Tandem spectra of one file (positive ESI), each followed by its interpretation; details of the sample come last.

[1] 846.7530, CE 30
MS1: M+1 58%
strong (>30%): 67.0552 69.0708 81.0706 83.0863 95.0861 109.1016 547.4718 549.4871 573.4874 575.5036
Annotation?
triacylglycerol; TG 50:3; C53H96O6; [M+NH4]+. RT 3.5 min.
Peak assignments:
- 575.5036 C37H67O4+
- 573.4874 C37H65O4+
- 547.4718 C35H63O4+
- 109.1016 C8H13+
- 95.0861 C7H11+
- 83.0863 C6H11+
- 81.0706 C6H9+
- 69.0708 C5H9+
- 67.0552 C5H7+

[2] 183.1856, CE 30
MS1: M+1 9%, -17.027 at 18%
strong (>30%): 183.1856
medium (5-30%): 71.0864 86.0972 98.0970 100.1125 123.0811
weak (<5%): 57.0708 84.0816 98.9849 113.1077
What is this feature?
Composition C11H23N2+; not identified further. Confidence 0.95. RT 3.5 min.
Possible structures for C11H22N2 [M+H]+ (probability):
- N,N'-dipentylmethanediimine, CCCCCN=C=NCCCCC: 0.10
- other: 0.90
Peak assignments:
- 183.1856 precursor
- 113.1077 C6H13N2+ (loss of C5H10)
- 100.1125 C6H14N+ (loss of C5H9N)
- 98.0970 C6H12N+ (loss of C5H11N)
- 86.0972 C5H12N+ (loss of C6H11N)
- 84.0816 C5H10N+ (loss of C6H13N)
- 71.0864 C5H11+ (loss of C6H12N2)
- 57.0708 C4H9+ (loss of C7H14N2)

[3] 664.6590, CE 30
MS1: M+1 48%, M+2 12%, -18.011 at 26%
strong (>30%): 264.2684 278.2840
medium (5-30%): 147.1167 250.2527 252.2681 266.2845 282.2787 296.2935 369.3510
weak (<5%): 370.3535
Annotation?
ceramide; Cer 43:1;O2; C43H85NO3; [M+H]+. RT 3.3 min.
Peak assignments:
- 266.2845 C18H36N+
- 264.2684 C18H34N+
- 250.2527 C17H32N+
- 147.1167 C11H15+

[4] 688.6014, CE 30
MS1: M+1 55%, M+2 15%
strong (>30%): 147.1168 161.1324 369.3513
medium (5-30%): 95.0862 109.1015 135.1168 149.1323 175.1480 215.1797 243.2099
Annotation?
CE 20:5, C47H74O2, [M+NH4]+; cholesteryl ester by its class-specific fragments. The chain is known only by its carbons and double bonds. RT 3.5 min.
Peak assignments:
- 369.3513 C27H45+
- 215.1797 C16H23+
- 175.1480 C13H19+
- 161.1324 C12H17+
- 149.1323 C11H17+
- 147.1168 C11H15+
- 135.1168 C10H15+
- 109.1015 C8H13+
- 95.0862 C7H11+

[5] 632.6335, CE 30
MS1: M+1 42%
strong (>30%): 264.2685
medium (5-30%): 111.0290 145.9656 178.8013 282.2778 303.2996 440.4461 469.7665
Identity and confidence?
Cer 18:1;O2/24:0, C42H83NO3, [M+H-H2O]+; ceramide by its class-specific fragments. RT 3.4 min.
Peak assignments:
- 440.4461 C28H58NO2+ (loss of C14H24)
- 264.2685 C18H34N+

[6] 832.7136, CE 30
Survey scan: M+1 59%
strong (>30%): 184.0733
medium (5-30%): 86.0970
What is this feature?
Level 3: PC O-40:0 | C48H98NO7P | [M+H]+. RT 3.3 min.
Peak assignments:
- 184.0733 C5H15NO4P+
- 86.0970 C5H12N+

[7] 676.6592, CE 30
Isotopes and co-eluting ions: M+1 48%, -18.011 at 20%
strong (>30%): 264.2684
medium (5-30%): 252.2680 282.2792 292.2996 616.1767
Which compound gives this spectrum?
Lipid: Cer 18:1;O2/26:1 (C44H85NO3, [M+H]+). RT 3.3 min.
Peak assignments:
- 282.2792 C18H36NO+

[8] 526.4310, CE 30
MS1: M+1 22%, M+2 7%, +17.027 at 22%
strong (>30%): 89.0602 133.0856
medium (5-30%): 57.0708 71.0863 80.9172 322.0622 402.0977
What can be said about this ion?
Likely formula C27H56O8 ([M+NH4]+, ion C27H60NO8+). Likely class: Organooxygen compounds. Confidence 0.94. RT 3.4 min.
Possible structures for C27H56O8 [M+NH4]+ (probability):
- CCCCCCCCCCCCCOCCOCCOCCOCCOCCOCCOCCO: 0.62
- CC(C)CCCCCCCCCCOCCOCCOCCOCCOCCOCCOCCO: 0.04
- other: 0.34
Peak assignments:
- 71.0863 C5H11+
- 57.0708 C4H9+

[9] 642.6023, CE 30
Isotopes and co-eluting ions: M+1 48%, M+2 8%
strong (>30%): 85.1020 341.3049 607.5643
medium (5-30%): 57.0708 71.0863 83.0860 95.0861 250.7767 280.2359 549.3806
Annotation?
DG 18:0_18:0, C39H76O5, [M+NH4]+; diacylglycerol by its class-specific fragments. RT 3.3 min.
Peak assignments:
- 341.3049 C21H41O3+
- 95.0861 C7H11+
- 85.1020 C6H13+
- 83.0860 C6H11+
- 71.0863 C5H11+
- 57.0708 C4H9+

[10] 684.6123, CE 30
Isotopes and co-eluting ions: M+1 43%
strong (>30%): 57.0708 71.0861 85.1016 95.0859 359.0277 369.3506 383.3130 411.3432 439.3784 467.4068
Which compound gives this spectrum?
Ion formula probably C41H82NO6+. RT 3.4 min.
Peak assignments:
- 439.3784 C27H51O4+
- 95.0859 C7H11+
- 85.1016 C6H13+
- 71.0861 C5H11+
- 57.0708 C4H9+

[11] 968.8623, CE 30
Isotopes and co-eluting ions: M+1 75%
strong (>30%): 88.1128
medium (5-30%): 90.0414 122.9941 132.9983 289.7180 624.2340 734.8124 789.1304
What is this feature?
Composition C62H114NO6+; not identified further. Likely class: Glycerolipids. Confidence 0.93. RT 3.6 min.
Peak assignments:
- 734.8124 C50H104NO+

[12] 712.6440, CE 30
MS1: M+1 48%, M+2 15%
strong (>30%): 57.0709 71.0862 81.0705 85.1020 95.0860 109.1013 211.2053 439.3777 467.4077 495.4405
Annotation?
Level 3: TG 40:0 | C43H82O6 | [M+NH4]+. RT 3.4 min.
Peak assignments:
- 495.4405 C31H59O4+
- 109.1013 C8H13+
- 95.0860 C7H11+
- 85.1020 C6H13+
- 81.0705 C6H9+
- 71.0862 C5H11+
- 57.0709 C4H9+

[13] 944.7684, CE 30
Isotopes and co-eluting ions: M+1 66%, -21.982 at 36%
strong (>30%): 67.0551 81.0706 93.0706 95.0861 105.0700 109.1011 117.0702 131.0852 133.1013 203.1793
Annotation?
Ion formula probably C61H102NO6+. RT 3.5 min.
Peak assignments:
- 203.1793 C15H23+
- 133.1013 C10H13+
- 131.0852 C10H11+
- 117.0702 C9H9+
- 109.1011 C8H13+
- 105.0700 C8H9+
- 95.0861 C7H11+
- 93.0706 C7H9+
- 81.0706 C6H9+
- 67.0551 C5H7+

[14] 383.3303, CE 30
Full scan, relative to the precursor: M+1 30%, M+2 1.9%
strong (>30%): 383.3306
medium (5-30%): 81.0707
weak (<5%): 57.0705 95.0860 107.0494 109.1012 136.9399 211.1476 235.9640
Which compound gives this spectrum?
Composition C27H43O+; not identified further. Confidence 0.91. RT 3.3 min.
Peak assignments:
- 383.3306 precursor
- 109.1012 C8H13+
- 107.0494 C7H7O+
- 95.0860 C7H11+
- 81.0707 C6H9+
- 57.0705 C4H9+

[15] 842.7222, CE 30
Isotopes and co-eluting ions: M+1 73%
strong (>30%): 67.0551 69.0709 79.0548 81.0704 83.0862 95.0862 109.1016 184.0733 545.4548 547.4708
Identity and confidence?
Level 3: TG 50:5 | C53H92O6 | [M+NH4]+. RT 3.5 min.
Peak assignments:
- 109.1016 C8H13+
- 95.0862 C7H11+
- 83.0862 C6H11+
- 81.0704 C6H9+
- 79.0548 C6H7+
- 69.0709 C5H9+
- 67.0551 C5H7+

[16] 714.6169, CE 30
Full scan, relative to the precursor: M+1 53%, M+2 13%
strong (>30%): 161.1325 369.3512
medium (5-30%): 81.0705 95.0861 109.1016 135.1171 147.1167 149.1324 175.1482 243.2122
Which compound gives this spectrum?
Lipid: CE 22:6 (C49H76O2, [M+NH4]+). RT 3.6 min.
Peak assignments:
- 243.2122 C18H27+
- 175.1482 C13H19+
- 161.1325 C12H17+
- 149.1324 C11H17+
- 147.1167 C11H15+
- 135.1171 C10H15+
- 109.1016 C8H13+
- 95.0861 C7H11+
- 81.0705 C6H9+

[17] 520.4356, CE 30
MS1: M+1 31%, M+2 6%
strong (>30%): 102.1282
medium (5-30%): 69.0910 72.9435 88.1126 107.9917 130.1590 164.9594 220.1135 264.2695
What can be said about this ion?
The ion is best explained as C32H58NO4+. RT 3.5 min.
Peak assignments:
- 264.2695 C18H34N+
- 130.1590 C8H20N+
- 102.1282 C6H16N+
- 88.1126 C5H14N+

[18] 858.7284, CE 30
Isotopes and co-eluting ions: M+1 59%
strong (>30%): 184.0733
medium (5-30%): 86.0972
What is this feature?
[M+H]+ of PC O-42:1, C50H100NO7P (rule-based lipid annotation). RT 3.3 min.
Peak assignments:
- 184.0733 C5H15NO4P+
- 86.0972 C5H12N+

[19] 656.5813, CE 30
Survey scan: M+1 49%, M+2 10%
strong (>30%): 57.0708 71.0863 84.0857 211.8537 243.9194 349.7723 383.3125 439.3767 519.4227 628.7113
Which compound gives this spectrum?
Lipid: TG 36:0 (C39H74O6, [M+NH4]+). RT 3.3 min.
Peak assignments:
- 71.0863 C5H11+
- 57.0708 C4H9+

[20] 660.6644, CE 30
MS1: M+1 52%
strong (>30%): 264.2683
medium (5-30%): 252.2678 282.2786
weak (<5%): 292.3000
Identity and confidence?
Level 3: Cer 18:1;O2/26:0 | C44H87NO3 | [M+H-H2O]+. RT 3.4 min.
Peak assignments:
- 292.3000 C20H38N+

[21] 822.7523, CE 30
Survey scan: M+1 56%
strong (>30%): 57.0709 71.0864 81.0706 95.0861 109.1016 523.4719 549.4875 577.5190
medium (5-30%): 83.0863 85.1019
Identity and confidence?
triacylglycerol; TG 48:1; C51H96O6; [M+NH4]+. RT 3.6 min.
Peak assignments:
- 577.5190 C37H69O4+
- 549.4875 C35H65O4+
- 523.4719 C33H63O4+
- 109.1016 C8H13+
- 95.0861 C7H11+
- 85.1019 C6H13+
- 83.0863 C6H11+
- 81.0706 C6H9+
- 71.0864 C5H11+
- 57.0709 C4H9+

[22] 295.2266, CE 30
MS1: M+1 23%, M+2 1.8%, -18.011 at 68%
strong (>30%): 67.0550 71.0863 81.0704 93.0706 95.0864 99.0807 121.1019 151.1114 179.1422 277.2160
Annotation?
Composition C18H31O3+; not identified further. Confidence 1.00. RT 3.4 min.
Peak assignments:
- 121.1019 C9H13+ (loss of C9H18O3)
- 99.0807 C6H11O+ (loss of C12H20O2)
- 95.0864 C7H11+
- 93.0706 C7H9+
- 81.0704 C6H9+
- 71.0863 C5H11+
- 67.0550 C5H7+

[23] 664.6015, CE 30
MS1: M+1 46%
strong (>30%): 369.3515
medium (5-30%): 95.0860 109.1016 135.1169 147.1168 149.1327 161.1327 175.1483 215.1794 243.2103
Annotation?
[M+NH4]+ of CE 18:3, C45H74O2 (rule-based lipid annotation). The chain is known only by its carbons and double bonds. RT 3.6 min.
Peak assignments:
- 369.3515 C27H45+
- 215.1794 C16H23+
- 175.1483 C13H19+
- 161.1327 C12H17+
- 149.1327 C11H17+
- 147.1168 C11H15+
- 135.1169 C10H15+
- 109.1016 C8H13+
- 95.0860 C7H11+

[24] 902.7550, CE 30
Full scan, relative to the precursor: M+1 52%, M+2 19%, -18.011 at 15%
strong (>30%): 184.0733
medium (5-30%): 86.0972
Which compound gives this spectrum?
Level 3: PC 44:0 | C52H104NO8P | [M+H]+. Sum composition; the individual chains are not resolved. RT 3.4 min.
Peak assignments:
- 184.0733 C5H15NO4P+
- 86.0972 C5H12N+

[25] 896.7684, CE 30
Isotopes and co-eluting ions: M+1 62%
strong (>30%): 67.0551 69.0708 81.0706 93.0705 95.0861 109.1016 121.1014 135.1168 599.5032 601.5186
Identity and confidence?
triacylglycerol; TG 54:6; C57H98O6; [M+NH4]+. RT 3.5 min.
Peak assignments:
- 601.5186 C39H69O4+
- 599.5032 C39H67O4+
- 135.1168 C10H15+
- 121.1014 C9H13+
- 109.1016 C8H13+
- 95.0861 C7H11+
- 93.0705 C7H9+
- 81.0706 C6H9+
- 69.0708 C5H9+
- 67.0551 C5H7+

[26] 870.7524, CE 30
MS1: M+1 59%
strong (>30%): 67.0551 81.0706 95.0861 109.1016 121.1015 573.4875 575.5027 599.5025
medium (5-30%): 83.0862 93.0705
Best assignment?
triacylglycerol; TG 52:5; C55H96O6; [M+NH4]+. Only the total of carbons and double bonds is known. RT 3.5 min.
Peak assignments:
- 573.4875 C37H65O4+
- 121.1015 C9H13+
- 109.1016 C8H13+
- 95.0861 C7H11+
- 93.0705 C7H9+
- 83.0862 C6H11+
- 81.0706 C6H9+
- 67.0551 C5H7+

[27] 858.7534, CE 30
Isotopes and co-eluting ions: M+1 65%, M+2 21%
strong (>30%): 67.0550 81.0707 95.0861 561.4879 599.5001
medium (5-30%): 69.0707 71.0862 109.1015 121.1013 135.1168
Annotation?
Likely formula C54H96O6 ([M+NH4]+, ion C54H100NO6+). Likely class: Glycerolipids. Confidence 0.95. RT 3.5 min.
Peak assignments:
- 561.4879 C36H65O4+
- 135.1168 C10H15+
- 121.1013 C9H13+
- 109.1015 C8H13+
- 95.0861 C7H11+
- 81.0707 C6H9+
- 71.0862 C5H11+
- 69.0707 C5H9+
- 67.0550 C5H7+

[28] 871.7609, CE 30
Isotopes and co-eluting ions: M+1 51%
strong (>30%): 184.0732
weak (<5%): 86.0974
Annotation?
sphingomyelin; SM 46:1;O2; C51H103N2O6P; [M+H]+. Only the total of carbons and double bonds is known. RT 3.3 min.
Peak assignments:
- 184.0732 C5H15NO4P+
- 86.0974 C5H12N+

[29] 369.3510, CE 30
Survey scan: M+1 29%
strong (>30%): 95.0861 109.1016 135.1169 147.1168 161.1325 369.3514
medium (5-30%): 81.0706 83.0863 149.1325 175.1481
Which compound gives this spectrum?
Composition C27H45+; not identified further. Likely class: Steroids and steroid derivatives. Possibly formed in the source. Confidence 1.00. RT 3.6 min.
Peak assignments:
- 369.3514 precursor
- 175.1481 C13H19+ (loss of C14H26)
- 161.1325 C12H17+
- 149.1325 C11H17+
- 147.1168 C11H15+
- 135.1169 C10H15+
- 109.1016 C8H13+
- 95.0861 C7H11+
- 83.0863 C6H11+
- 81.0706 C6H9+

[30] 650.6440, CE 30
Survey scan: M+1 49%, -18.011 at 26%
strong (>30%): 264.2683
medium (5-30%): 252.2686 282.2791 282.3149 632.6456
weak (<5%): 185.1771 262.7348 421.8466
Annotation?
Cer 18:1;O2/24:0, C42H83NO3, [M+H]+; ceramide by its class-specific fragments. Double-bond positions are not determined. RT 3.4 min.
Peak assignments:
- 282.2791 C18H36NO+
- 252.2686 C17H34N+

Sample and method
Sample origin: Homo sapiens
Mass spectrometer: Thermo Q Exactive Orbitrap
Study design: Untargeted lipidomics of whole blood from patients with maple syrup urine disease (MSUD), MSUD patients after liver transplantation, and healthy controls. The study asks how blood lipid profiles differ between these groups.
Clinical group: maple syrup urine disease
Material: whole blood
Extract: methanol
Method: reversed-phase C18, positive mode
Sample: sample source: Whole blood
Study: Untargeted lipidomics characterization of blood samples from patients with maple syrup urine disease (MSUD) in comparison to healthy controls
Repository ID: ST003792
